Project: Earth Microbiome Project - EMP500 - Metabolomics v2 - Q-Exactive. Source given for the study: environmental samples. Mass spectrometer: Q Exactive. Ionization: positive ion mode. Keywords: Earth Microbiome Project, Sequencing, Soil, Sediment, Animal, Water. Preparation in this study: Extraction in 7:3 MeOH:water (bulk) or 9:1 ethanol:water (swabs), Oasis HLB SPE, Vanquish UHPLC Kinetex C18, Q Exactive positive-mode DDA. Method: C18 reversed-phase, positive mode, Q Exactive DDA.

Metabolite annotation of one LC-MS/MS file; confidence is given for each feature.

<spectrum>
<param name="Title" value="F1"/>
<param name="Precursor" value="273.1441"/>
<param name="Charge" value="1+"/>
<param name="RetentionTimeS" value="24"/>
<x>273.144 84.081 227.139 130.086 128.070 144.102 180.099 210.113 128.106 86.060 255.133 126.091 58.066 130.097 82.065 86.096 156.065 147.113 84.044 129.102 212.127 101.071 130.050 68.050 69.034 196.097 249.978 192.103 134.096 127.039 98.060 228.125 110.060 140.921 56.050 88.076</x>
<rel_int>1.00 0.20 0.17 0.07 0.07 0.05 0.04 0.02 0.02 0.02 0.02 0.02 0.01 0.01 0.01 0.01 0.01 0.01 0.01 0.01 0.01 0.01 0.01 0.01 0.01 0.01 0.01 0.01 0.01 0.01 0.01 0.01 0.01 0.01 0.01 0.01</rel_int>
<ann>"precursor" "C5H10N+" "C11H19N2O3+ (CH2O2 lost)" "C6H12NO2+" "C6H10NO2+" "C7H14NO2+" "" "C11H16NO3+ (CH5NO2 lost)" "C7H14NO+" "C4H8NO+" "" "C7H12NO+" "C3H8N+" "" "C5H8N+" "C5H12N+" "C7H10NO3+" "C6H15N2O2+" "C4H6NO+" "C6H13N2O+" "C11H18NO3+ (CH3NO2 lost)" "C4H9N2O+" "C5H8NO3+" "C4H6N+" "C4H5O+" "C10H14NO3+ (C2H7NO2 lost)" "" "C11H14NO2+ (CH7NO3 lost)" "C9H12N+" "C6H7O3+" "" "" "" "" "" ""</ann>
</spectrum>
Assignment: C12H21N2O5+; most likely C12H20N2O5 as [M+H]+. No structure assigned. Likely class: Carboxylic acids and derivatives. Confidence 0.82.
Structure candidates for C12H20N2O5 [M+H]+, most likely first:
NC(CCCCNC(=O)CC=CCC(=O)O)C(=O)O (in silico): 10%
NCCCCC(NC(=O)CC=CCC(=O)O)C(=O)O (in silico): 5%
not listed: 85%

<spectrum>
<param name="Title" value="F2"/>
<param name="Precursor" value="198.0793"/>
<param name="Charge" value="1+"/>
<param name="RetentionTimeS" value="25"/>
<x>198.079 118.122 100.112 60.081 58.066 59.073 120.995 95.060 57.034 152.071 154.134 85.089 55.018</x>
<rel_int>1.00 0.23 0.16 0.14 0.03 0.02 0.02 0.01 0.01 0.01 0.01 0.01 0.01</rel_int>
<ann>"precursor" "C6H16NO+ (SO3 lost)" "C6H14N+ (H2O4S lost)" "C3H10N+" "C3H8N+" "" "C3H5O3S+ (C3H11NO lost)" "" "C3H5O+" "" "" "" ""</ann>
</spectrum>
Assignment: Ion formula probably C6H16NO4S+. Likely class: Organic sulfuric acids and derivatives. Confidence 0.83.
Structure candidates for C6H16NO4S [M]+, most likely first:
CC(C[N+](C)(C)C)OS(=O)(=O)O (in silico): 21%
not listed: 79%

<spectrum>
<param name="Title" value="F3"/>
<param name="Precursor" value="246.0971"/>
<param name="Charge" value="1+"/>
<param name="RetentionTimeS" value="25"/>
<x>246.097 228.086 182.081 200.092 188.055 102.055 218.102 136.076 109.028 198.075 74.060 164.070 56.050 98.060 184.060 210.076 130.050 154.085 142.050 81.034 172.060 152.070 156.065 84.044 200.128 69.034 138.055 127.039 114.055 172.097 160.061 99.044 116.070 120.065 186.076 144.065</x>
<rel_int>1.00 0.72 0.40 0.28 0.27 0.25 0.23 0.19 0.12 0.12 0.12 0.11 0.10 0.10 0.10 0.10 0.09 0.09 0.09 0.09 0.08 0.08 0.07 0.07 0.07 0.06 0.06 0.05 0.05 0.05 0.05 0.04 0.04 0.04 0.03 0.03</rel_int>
<ann>"precursor" "C10H14NO5+ (H2O lost)" "C9H12NO3+ (CH2O2 + H2O lost)" "C9H14NO4+ (CH2O2 lost)" "C7H10NO5+ (C3H6O lost)" "C4H8NO2+" "C9H16NO5+ (CO lost)" "C8H10NO+" "C6H5O2+" "C9H12NO4+ (CH4O2 lost)" "C3H8NO+" "C9H10NO2+ (CH6O4 lost)" "C3H6N+" "C5H8NO+" "C8H10NO4+ (C2H6O2 lost)" "C10H12NO4+ (2 H2O lost)" "C5H8NO3+" "C8H12NO2+ (C2H4O4 lost)" "C6H8NO3+" "C5H5O+" "C7H10NO4+ (C3H6O2 lost)" "C8H10NO2+ (C2H6O4 lost)" "C7H10NO3+ (C3H6O3 lost)" "C4H6NO+" "" "C4H5O+" "C7H8NO2+" "C6H7O3+" "C5H8NO2+" "C8H14NO3+ (C2H2O3 lost)" "C6H10NO4+ (C4H6O2 lost)" "C5H7O2+" "C5H10NO2+" "C4H10NO3+" "C8H12NO4+ (C2H4O2 lost)" "C6H10NO3+"</ann>
</spectrum>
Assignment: Composition C10H16NO6+; not identified further. Confidence 0.99.

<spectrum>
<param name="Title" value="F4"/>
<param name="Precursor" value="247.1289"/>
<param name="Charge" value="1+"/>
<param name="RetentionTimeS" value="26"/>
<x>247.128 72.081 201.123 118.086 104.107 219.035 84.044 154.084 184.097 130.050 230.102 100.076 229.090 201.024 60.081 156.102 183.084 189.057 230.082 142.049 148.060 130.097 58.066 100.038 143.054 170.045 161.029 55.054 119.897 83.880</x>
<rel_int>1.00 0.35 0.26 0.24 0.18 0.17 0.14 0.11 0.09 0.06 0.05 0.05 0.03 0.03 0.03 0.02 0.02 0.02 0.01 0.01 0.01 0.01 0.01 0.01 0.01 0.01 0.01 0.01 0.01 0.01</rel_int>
<ann>"precursor" "C4H10N+" "C9H17N2O3+ (CH2O2 lost)" "C5H12NO2+" "C5H14NO+" "" "C4H6NO+" "" "C9H14NO3+ (CH5NO2 lost)" "C5H8NO3+" "C10H16NO5+ (NH3 lost)" "C5H10NO+" "" "" "C3H10N+" "C8H14NO2+ (C2H5NO3 lost)" "" "" "" "" "" "" "" "" "" "" "" "" "" ""</ann>
</spectrum>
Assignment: Composition C10H19N2O5+; not identified further. Likely class: Carboxylic acids and derivatives. Confidence 0.99.

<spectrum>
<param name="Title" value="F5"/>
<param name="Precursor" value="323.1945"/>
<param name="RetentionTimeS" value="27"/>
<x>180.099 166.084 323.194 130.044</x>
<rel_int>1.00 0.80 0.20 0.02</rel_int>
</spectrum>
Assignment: Unknown.

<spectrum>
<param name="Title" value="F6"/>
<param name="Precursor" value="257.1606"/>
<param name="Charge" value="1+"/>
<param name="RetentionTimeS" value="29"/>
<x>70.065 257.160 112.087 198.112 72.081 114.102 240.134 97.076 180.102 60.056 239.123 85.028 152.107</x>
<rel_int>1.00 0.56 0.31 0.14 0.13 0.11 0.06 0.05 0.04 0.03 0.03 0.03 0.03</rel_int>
<ann>"C4H8N+" "precursor" "C5H10N3+" "C10H16NO3+ (CH5N3 lost)" "C4H10N+" "C5H12N3+" "C11H18N3O3+ (NH3 lost)" "C5H9N2+" "" "" "" "" ""</ann>
</spectrum>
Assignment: Composition C11H21N4O3+; not identified further. Likely class: Carboxylic acids and derivatives. Confidence 0.96.

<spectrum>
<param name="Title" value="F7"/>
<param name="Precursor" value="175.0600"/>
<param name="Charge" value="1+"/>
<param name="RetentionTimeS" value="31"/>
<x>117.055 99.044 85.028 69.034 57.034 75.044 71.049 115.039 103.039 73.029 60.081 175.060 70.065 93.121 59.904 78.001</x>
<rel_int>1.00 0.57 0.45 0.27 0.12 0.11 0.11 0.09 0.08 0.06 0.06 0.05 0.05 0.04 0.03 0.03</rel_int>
<ann>"C5H9O3+ (C2H2O2 lost)" "C5H7O2+ (C2H4O3 lost)" "C4H5O2+ (C3H6O3 lost)" "C4H5O+" "C3H5O+" "C3H7O2+" "C4H7O+" "C5H7O3+ (C2H4O2 lost)" "C4H7O3+ (C3H4O2 lost)" "C3H5O2+" "" "precursor" "" "" "" ""</ann>
</spectrum>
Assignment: Composition C7H11O5+; not identified further. Confidence 0.99.

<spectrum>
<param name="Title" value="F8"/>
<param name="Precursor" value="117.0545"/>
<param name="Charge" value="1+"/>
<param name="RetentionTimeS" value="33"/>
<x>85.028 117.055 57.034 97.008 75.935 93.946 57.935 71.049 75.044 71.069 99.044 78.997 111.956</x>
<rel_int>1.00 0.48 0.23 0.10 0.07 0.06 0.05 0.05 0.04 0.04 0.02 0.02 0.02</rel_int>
<ann>"C4H5O2+ (CH4O lost)" "precursor" "C3H5O+ (C2H4O2 lost)" "" "" "" "" "C4H7O+ (CH2O2 lost)" "C3H7O2+ (C2H2O lost)" "" "" "" ""</ann>
</spectrum>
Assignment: Composition C5H9O3+; not identified further. Confidence 1.00.
Structure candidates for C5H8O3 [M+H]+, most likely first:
Methyl acetoacetate, COC(=O)CC(C)=O: 10%
not listed: 90%

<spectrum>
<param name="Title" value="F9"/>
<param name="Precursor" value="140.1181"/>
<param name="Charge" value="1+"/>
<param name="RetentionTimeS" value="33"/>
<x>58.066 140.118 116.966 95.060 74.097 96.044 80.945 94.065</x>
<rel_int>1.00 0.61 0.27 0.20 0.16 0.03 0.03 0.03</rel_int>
<ann>"C3H8N+ (C4H6N2 lost)" "precursor" "" "C5H7N2+ (C2H7N lost)" "C4H12N+ (C3H2N2 lost)" "" "" ""</ann>
</spectrum>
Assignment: Composition C7H14N3+; not identified further. Confidence 1.00.

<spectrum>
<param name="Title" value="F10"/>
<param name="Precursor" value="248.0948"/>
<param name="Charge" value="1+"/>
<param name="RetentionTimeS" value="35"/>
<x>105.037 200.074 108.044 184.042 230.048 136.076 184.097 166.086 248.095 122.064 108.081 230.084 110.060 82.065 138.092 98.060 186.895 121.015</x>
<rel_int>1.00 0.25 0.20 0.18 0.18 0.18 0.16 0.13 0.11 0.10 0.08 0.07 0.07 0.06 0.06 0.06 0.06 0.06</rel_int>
<ann>"C4H9OS+" "C9H14NO2S+ (CH4O2 lost)" "C6H6NO+" "C8H10NO2S+ (C2H8O2 lost)" "" "C8H10NO+" "C9H14NO3+ (CH4OS lost)" "C9H12NO2+ (CH6O2S lost)" "precursor" "C4H12NOS+" "C7H10N+" "C10H16NO3S+ (H2O lost)" "C6H8NO+" "C5H8N+" "C8H12NO+" "C5H8NO+" "" ""</ann>
</spectrum>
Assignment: Ion formula probably C10H18NO4S+. Confidence 0.60.

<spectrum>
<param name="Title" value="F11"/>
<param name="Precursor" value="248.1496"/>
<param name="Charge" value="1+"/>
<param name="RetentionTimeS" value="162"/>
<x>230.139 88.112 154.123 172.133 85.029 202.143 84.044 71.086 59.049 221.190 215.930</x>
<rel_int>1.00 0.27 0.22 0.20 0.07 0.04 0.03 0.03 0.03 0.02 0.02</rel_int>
<ann>"C11H20NO4+ (H2O lost)" "C5H14N+" "C9H16NO+ (C2H6O4 lost)" "C9H18NO2+ (C2H4O3 lost)" "C4H5O2+" "C10H20NO3+ (CH2O2 lost)" "" "" "" "" ""</ann>
</spectrum>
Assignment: Ion formula probably C11H22NO5+. Confidence 0.88.

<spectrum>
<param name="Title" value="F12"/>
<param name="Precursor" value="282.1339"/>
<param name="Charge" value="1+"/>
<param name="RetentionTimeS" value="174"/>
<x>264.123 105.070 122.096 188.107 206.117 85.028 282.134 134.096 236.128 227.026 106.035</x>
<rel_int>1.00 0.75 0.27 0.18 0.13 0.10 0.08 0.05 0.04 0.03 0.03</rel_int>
<ann>"C14H18NO4+ (H2O lost)" "C8H9+" "C8H12N+" "C12H14NO+ (C2H6O4 lost)" "C12H16NO2+ (C2H4O3 lost)" "" "precursor" "C9H12N+" "C13H18NO3+ (CH2O2 lost)" "" ""</ann>
</spectrum>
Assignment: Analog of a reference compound (O=C(O)C(O)C(O)C(O)C(O)CNCCc1ccccc1); mass difference -18.0106, -H2O. That gives C14H20NO5+. Most simply water lost: an anhydro form, or an in-source dehydration ion of the same compound, position undetermined. The scaffold is a hypothesis.

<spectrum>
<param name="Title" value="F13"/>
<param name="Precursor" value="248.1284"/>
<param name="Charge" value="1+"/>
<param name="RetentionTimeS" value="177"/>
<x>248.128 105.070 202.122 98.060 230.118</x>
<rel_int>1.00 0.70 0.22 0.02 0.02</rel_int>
<ann>"precursor" "C8H9+" "C13H16NO+ (CH2O2 lost)" "" ""</ann>
</spectrum>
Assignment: C14H18NO3+; most likely C14H17NO3 as [M+H]+. No structure assigned. Confidence 0.83.
Structure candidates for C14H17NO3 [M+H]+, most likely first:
1-(3-phenylpropanoyl)pyrrolidine-2-carboxylic acid, O=C(O)C1CCCN1C(=O)CCc1ccccc1: 10%
not listed: 90%

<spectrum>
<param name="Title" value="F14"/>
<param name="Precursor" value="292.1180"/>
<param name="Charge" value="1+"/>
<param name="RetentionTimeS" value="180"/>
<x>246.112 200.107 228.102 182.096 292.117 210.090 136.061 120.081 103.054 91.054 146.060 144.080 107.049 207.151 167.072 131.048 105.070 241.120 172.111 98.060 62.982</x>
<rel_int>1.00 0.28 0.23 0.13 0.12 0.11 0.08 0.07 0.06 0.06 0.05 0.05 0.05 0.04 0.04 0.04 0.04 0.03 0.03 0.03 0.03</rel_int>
<ann>"C14H16NO3+ (CH2O2 lost)" "C13H14NO+ (C2H4O4 lost)" "C14H14NO2+ (CH2O2 + H2O lost)" "C13H12N+" "precursor" "C14H12NO+ (CH6O4 lost)" "C4H10NO4+" "C8H10N+" "C8H7+" "C7H7+" "C9H8NO+" "C10H10N+" "C7H7O+" "" "" "" "" "" "" "" ""</ann>
</spectrum>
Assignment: C15H18NO5+; most likely C15H17NO5 as [M+H]+. No structure assigned. Likely class: Carboxylic acids and derivatives. Confidence 0.78.
Structure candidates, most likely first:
O=C(O)CCCC(NC(Cc1ccccc1)C(=O)O)C(=O)O as [M+H-H2O]+ (in silico): 7%
O=C(O)CC=CCC(=O)NC(Cc1ccccc1)C(=O)O as [M+H]+ (in silico): 4%
O=C(O)C1CCN(C(Cc2ccccc2)C(=O)O)C(=O)C1 as [M+H]+ (in silico): 3%
not listed: 86%

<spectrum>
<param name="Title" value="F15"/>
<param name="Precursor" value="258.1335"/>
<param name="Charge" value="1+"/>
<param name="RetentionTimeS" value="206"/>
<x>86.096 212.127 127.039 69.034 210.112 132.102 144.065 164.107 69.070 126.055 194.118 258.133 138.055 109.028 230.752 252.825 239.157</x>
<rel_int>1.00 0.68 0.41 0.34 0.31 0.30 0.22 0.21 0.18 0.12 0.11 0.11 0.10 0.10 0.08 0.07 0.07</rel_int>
<ann>"C5H12N+" "C11H18NO3+ (CH2O2 lost)" "C6H7O3+" "" "" "C6H14NO2+" "C6H10NO3+" "" "C5H9+" "C6H8NO2+" "C11H16NO2+ (CH2O2 + H2O lost)" "precursor" "" "" "" "" ""</ann>
</spectrum>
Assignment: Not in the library, but it fragments like 2-(3-carboxypropanoylamino)-3-methylpentanoic acid (CCC(C)C(NC(=O)CCC(=O)O)C(=O)O) offset by +26.0157 = +C2H2. So [M+H]+ of C12H19NO5. The formula is firmer than the structure.

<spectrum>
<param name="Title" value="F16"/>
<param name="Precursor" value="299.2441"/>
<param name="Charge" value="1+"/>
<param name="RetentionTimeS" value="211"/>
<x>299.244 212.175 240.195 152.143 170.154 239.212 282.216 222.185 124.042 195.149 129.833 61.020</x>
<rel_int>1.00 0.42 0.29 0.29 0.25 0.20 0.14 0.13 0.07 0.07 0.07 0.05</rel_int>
<ann>"precursor" "C11H22N3O+ (C4H9NO lost)" "C14H26NO2+ (CH5N3 lost)" "C10H18N+" "C10H20NO+" "C14H27N2O+ (CH4N2O lost)" "" "C14H24NO+ (CH7N3O lost)" "" "C11H19N2O+" "" ""</ann>
</spectrum>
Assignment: C15H31N4O2+; most likely C15H30N4O2 as [M+H]+. No structure assigned. Confidence 0.94.

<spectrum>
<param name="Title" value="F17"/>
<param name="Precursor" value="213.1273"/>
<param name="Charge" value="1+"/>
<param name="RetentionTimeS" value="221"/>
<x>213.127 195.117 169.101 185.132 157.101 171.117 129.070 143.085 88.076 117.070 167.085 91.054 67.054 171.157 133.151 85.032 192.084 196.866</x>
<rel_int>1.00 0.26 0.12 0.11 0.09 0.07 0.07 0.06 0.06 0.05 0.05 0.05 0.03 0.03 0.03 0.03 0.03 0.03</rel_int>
<ann>"precursor" "C15H15+ (H2O lost)" "C13H13+ (C2H4O lost)" "C14H17+ (CO lost)" "C12H13+ (C3H4O lost)" "C13H15+ (C2H2O lost)" "C10H9+ (C5H8O lost)" "C11H11+ (C4H6O lost)" "" "C9H9+ (C6H8O lost)" "C13H11+ (C2H6O lost)" "C7H7+" "C5H7+" "" "" "" "" ""</ann>
</spectrum>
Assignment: Composition C15H17O+; not identified further. Confidence 1.00.

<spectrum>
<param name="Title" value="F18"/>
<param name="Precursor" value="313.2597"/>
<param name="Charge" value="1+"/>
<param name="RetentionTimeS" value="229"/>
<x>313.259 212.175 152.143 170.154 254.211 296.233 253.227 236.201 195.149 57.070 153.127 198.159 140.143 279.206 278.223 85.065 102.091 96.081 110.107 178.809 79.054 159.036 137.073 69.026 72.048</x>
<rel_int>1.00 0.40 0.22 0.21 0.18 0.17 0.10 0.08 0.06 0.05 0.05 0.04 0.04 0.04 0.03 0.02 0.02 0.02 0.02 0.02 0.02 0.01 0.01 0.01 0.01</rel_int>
<ann>"precursor" "C11H22N3O+" "C10H18N+" "C10H20NO+" "C15H28NO2+ (CH5N3 lost)" "C16H30N3O2+ (NH3 lost)" "C15H29N2O+ (CH4N2O lost)" "C15H26NO+ (CH7N3O lost)" "C11H19N2O+" "C4H9+" "C10H17O+" "C10H20N3O+" "C9H18N+" "" "C16H28N3O+ (H2O + NH3 lost)" "C5H9O+" "C5H12NO+" "C6H10N+" "" "" "" "" "" "" ""</ann>
</spectrum>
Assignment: C16H33N4O2+; most likely C16H32N4O2 as [M+H]+. No structure assigned. Confidence 0.95.
